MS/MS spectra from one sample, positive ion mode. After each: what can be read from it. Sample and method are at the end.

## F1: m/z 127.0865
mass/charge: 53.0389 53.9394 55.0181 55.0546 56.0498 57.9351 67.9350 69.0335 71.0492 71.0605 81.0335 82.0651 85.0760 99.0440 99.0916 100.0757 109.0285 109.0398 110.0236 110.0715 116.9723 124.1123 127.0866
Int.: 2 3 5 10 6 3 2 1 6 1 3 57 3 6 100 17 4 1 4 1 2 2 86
label: - - [C3H3O+ (loss of C3H8N2)] [C4H7+ (loss of C2H4N2O)] [C3H6N+ (loss of C3H5NO)] - - - [C4H7O+ (loss of C2H4N2)] - - [C5H8N+ (loss of CH3NO)] - - [C5H11N2+ (loss of CO)] [C5H10NO+ (loss of HCN)] - - - - - - [C6H11N2O+ (precursor)]
-> Ion formula C6H11N2O+; adduct and structure open. It comes off at 441 s.

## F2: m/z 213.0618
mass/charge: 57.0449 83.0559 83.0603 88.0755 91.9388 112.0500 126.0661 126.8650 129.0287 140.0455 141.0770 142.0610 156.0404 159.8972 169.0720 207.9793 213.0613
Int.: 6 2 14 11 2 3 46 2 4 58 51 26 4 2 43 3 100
label: [C2H5N2+ (loss of C5H4N2O4)] - [C4H7N2+ (loss of C3H2N2O4)] - - [C4H6N3O+ (loss of C3H3NO3)] [C5H8N3O+ (loss of C2HNO3)] - [C4H5N2O3+ (loss of C3H4N2O)] [C5H6N3O2+ (loss of C2H3NO2)] [C5H9N4O+ (loss of C2O3)] [C5H8N3O2+ (loss of C2HNO2)] [C5H6N3O3+ (loss of C2H3NO)] - [C6H9N4O2+ (loss of CO2)] - [C7H9N4O4+ (precursor)]
-> Likely formula C7H8N4O4 ([M+H]+, ion C7H9N4O4+). It comes off at 441 s.

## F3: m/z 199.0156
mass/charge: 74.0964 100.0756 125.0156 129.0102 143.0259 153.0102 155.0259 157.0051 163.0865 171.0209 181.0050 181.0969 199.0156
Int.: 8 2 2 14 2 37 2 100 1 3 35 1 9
label: - - - [C6H6ClO+ (loss of C3H2O2)] - [C8H6ClO+ (loss of CH2O2)] - [C7H6ClO2+ (loss of C2H2O)] - - [C9H6ClO2+ (loss of H2O)] - [C9H8ClO3+ (precursor)]
-> Ion formula C9H8ClO3+; adduct and structure open. It comes off at 443 s.

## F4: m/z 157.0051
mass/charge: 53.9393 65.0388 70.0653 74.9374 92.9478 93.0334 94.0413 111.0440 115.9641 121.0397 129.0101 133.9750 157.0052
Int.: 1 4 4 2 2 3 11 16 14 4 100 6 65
label: - [C5H5+ (loss of C2HClO2)] - - - - [C6H6O+•] - - - [C6H6ClO+ (loss of CO)] - [C7H6ClO2+ (precursor)]
-> Likely formula C7H5ClO2 ([M+H]+, ion C7H6ClO2+). It comes off at 443 s.

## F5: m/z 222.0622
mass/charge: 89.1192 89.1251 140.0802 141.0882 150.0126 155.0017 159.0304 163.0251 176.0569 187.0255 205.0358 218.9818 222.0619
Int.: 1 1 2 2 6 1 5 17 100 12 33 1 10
label: - - - - - - - - [C7H6N5O+ (loss of CH2O2)] - [C8H5N4O3+ (loss of NH3)] - [C8H8N5O3+ (precursor)]
-> Formula only (level 4): C8H7N5O3, [M+H]+. It comes off at 443 s.

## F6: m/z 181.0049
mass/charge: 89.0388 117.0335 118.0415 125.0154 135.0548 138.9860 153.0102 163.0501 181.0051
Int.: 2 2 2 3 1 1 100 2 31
label: - - - - - - [C8H6ClO+ (loss of CO)] - [C9H6ClO2+ (precursor)]
-> Ion formula C9H6ClO2+; adduct and structure open. Possibly formed in the source. It comes off at 443 s.

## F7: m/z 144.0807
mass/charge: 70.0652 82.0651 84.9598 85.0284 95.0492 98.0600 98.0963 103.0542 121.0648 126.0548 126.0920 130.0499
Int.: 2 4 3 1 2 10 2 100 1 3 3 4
label: - - - - - - - [C8H7+ (loss of C2H3N)] - - - -
-> Ion formula C10H10N+; adduct and structure open. It comes off at 446 s.

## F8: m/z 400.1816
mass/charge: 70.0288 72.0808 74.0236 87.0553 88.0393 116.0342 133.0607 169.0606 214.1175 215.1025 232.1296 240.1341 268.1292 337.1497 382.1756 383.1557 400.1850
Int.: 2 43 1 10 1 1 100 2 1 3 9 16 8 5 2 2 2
label: - [C4H10N+] - [C3H7N2O+] - - [C4H9N2O3+] - - - [C9H18N3O4+ (loss of C7H8N2O3)] [C11H18N3O3+ (loss of C5H8N2O4)] [C12H18N3O4+ (loss of C4H8N2O3)] [C15H21N4O5+ (loss of CH5NO2)] - - [C16H26N5O7+ (precursor)]
-> Likely formula C16H25N5O7 ([M+H]+, ion C16H26N5O7+). Likely class: Polypeptides. It comes off at 447 s.

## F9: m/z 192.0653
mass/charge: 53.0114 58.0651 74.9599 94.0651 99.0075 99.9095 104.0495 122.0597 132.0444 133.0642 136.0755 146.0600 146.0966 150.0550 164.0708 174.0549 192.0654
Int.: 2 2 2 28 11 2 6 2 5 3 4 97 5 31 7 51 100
label: - - - [C6H8N+ (loss of C4H2O3)] [C4H3O3+ (loss of C6H7N)] - [C7H6N+ (loss of C3H4O3)] - [C8H6NO+ (loss of C2H4O2)] - - [C9H8NO+ (loss of CH2O2)] - [C8H8NO2+ (loss of C2H2O)] [C9H10NO2+ (loss of CO)] [C10H8NO2+ (loss of H2O)] [C10H10NO3+ (precursor)]
-> Ion formula C10H10NO3+; adduct and structure open. Possibly formed in the source. It comes off at 449 s.

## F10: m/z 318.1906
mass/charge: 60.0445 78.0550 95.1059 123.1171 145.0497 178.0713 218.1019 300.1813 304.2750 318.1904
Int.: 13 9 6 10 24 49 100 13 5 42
label: [C2H6NO+] [C2H8NO2+] - [C9H15+ (loss of C6H13NO6)] [C6H9O4+ (loss of C9H19NO2)] [C6H12NO5+ (loss of C9H16O)] [C9H16NO5+ (loss of C6H12O)] [C15H26NO5+ (loss of H2O)] - [C15H28NO6+ (precursor)]
-> Ion formula probably C15H28NO6+. It comes off at 451 s.

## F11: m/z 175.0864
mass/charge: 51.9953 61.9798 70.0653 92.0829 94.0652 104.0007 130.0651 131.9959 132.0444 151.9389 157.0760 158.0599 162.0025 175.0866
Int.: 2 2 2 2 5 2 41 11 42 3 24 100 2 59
label: - - - - [C6H8N+ (loss of C4H3NO)] - [C9H8N+ (loss of CH3NO)] - [C8H6NO+ (loss of C2H5N)] - [C10H9N2+ (loss of H2O)] [C10H8NO+ (loss of NH3)] - [C10H11N2O+ (precursor)]
-> Ion formula C10H11N2O+; adduct and structure open. Possibly formed in the source. It comes off at 452 s.

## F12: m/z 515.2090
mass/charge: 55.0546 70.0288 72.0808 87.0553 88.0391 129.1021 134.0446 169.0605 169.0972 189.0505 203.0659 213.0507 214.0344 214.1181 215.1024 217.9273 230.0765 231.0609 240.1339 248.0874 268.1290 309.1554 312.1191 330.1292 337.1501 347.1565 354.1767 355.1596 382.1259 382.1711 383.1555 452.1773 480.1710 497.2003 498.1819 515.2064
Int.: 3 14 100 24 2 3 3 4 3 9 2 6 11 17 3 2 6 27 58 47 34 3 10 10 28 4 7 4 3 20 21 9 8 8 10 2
label: - [C3H4NO+] [C4H10N+] [C3H7N2O+] - - - [C7H9N2O3+] - [C6H9N2O5+] - [C8H9N2O5+] [C8H8NO6+] [C9H16N3O3+] - - [C8H12N3O5+] [C8H11N2O6+] [C11H18N3O3+] [C8H14N3O6+] [C12H18N3O4+] - [C13H18N3O6+] [C13H20N3O7+ (loss of C7H11N3O3)] - - - - - - [C16H23N4O7+ (loss of C4H8N2O3)] [C19H26N5O8+ (loss of CH5NO2)] [C20H26N5O9+ (loss of H2O + NH3)] [C20H29N6O9+ (loss of H2O)] [C20H28N5O10+ (loss of NH3)] [C20H31N6O10+ (precursor)]
-> Likely formula C20H30N6O10 ([M+H]+, ion C20H31N6O10+). Likely class: Polypeptides. It comes off at 454 s.
Chance of each structure for C20H30N6O10 [M+H]+: CC(C)C(NC(=O)CNC(=O)C1CCC(=O)N1)C(=O)NC(CC(N)=O)C(=O)NC(CC(=O)O)C(=O)O (in silico) 0.17 | not listed 0.83

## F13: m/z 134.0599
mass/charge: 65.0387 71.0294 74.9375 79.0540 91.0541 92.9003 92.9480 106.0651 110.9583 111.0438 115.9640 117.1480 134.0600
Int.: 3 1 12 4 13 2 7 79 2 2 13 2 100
label: - - - [C6H7+ (loss of C2HNO)] [C7H7+ (loss of HNCO)] - - [C7H8N+ (loss of CO)] - - - - [C8H8NO+ (precursor)]
-> Ion formula C8H8NO+; adduct and structure open. Possibly formed in the source. It comes off at 457 s.

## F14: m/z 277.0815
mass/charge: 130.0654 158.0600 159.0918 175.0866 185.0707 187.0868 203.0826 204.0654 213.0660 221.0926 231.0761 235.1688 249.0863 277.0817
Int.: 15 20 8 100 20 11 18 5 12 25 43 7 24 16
label: [C9H8N+ (loss of C4H5NO5)] [C10H8NO+ (loss of C3H5NO4)] [C10H11N2+ (loss of C3H2O5)] [C10H11N2O+ (loss of C3H2O4)] [C11H9N2O+ (loss of C2H4O4)] [C11H11N2O+ (loss of C2H2O4)] - [C11H10NO3+ (loss of C2H3NO2)] [C12H9N2O2+ (loss of CH2O2 + H2O)] [C11H13N2O3+ (loss of C2O2)] [C12H11N2O3+ (loss of CH2O2)] - [C12H13N2O4+ (loss of CO)] [C13H13N2O5+ (precursor)]
-> Ion formula C13H13N2O5+; adduct and structure open. It comes off at 458 s.
Chance of each structure for C13H12N2O5 [M+H]+: formyl 2-formamido-3-(1-hydroxyindol-3-yl)propanoate, O=CNC(Cc1cn(O)c2ccccc12)C(=O)OC=O 0.07 | O=CC(=O)NC(Cc1c[nH]c2ccc(O)cc12)C(=O)O (in silico) 0.07 | not listed 0.86

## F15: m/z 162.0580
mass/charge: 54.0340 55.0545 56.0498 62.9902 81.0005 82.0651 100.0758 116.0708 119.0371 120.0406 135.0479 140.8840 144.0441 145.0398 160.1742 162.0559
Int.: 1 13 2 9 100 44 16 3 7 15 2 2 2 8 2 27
label: - [C4H7+ (loss of C2H5NO2S)] - [CH3OS+ (loss of C5H9NO)] [CH5O2S+ (loss of C5H7N)] [C5H8N+ (loss of CH4O2S)] [C5H10NO+ (loss of CH2OS)] - - - - - - - - -
-> Ion formula C6H12NO2S+; adduct and structure open. Likely class: Sulfonyls. It comes off at 458 s.

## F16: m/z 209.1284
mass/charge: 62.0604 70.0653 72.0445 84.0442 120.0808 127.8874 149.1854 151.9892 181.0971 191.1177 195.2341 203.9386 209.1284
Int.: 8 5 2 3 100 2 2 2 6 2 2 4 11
label: [C2H8NO+ (loss of C9H9NO)] [C4H8N+ (loss of C7H9NO2)] - - [C8H10N+ (loss of C3H7NO2)] - - - [C9H13N2O2+ (loss of C2H4)] - - - [C11H17N2O2+ (precursor)]
-> Ion formula C11H17N2O2+; adduct and structure open. It comes off at 459 s.

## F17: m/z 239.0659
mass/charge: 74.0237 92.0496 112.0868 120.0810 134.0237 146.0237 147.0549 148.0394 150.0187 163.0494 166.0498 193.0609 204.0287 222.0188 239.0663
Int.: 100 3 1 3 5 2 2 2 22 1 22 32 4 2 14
label: [C2H4NO2+ (loss of C8H7NO3)] - - - [C7H4NO2+ (loss of C3H7NO3)] - - - [C7H4NO3+ (loss of C3H7NO2)] - [C8H8NO3+ (loss of C2H3NO2)] [C9H9N2O3+ (loss of CH2O2)] [C10H6NO4+ (loss of H2O + NH3)] - [C10H11N2O5+ (precursor)]
-> Likely formula C10H10N2O5 ([M+H]+, ion C10H11N2O5+). Likely class: Organooxygen compounds. It comes off at 460 s.
Chance of each structure for C10H10N2O5 [M+H]+: 2-amino-4-(2-nitrophenyl)-4-oxobutanoic acid, NC(CC(=O)c1ccccc1[N+](=O)[O-])C(=O)O 0.41 | 2-amino-4-(3-nitrophenyl)-4-oxobutanoic acid, NC(CC(=O)c1cccc([N+](=O)[O-])c1)C(=O)O 0.19 | not listed 0.40

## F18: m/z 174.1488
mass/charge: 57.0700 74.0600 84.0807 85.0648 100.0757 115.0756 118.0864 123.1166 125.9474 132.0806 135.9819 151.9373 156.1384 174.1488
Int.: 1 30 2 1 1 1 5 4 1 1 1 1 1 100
label: [C4H9+ (loss of C5H11NO2)] [C3H8NO+ (loss of C6H12O)] - [C5H9O+ (loss of C4H11NO)] [C5H10NO+ (loss of C4H10O)] - [C5H12NO2+ (loss of C4H8)] - - - - - - [C9H20NO2+ (precursor)]
-> Level 3: C9H19NO2 | [M+H]+ | CC1(C)CC(O)CC(C)(C)N1O or isomer. (Piperidines). It comes off at 460 s.

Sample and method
Organism: Homo sapiens
Preparation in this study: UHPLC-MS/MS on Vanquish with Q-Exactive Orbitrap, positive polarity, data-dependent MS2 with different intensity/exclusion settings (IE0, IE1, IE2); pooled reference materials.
Sample metadata: method: LC-MS/MS positive, data-dependent MS2 setting IE1; material: serum
Study: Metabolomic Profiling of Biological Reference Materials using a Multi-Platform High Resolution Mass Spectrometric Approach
Keywords: Metabolomics, Biofluid
Accession: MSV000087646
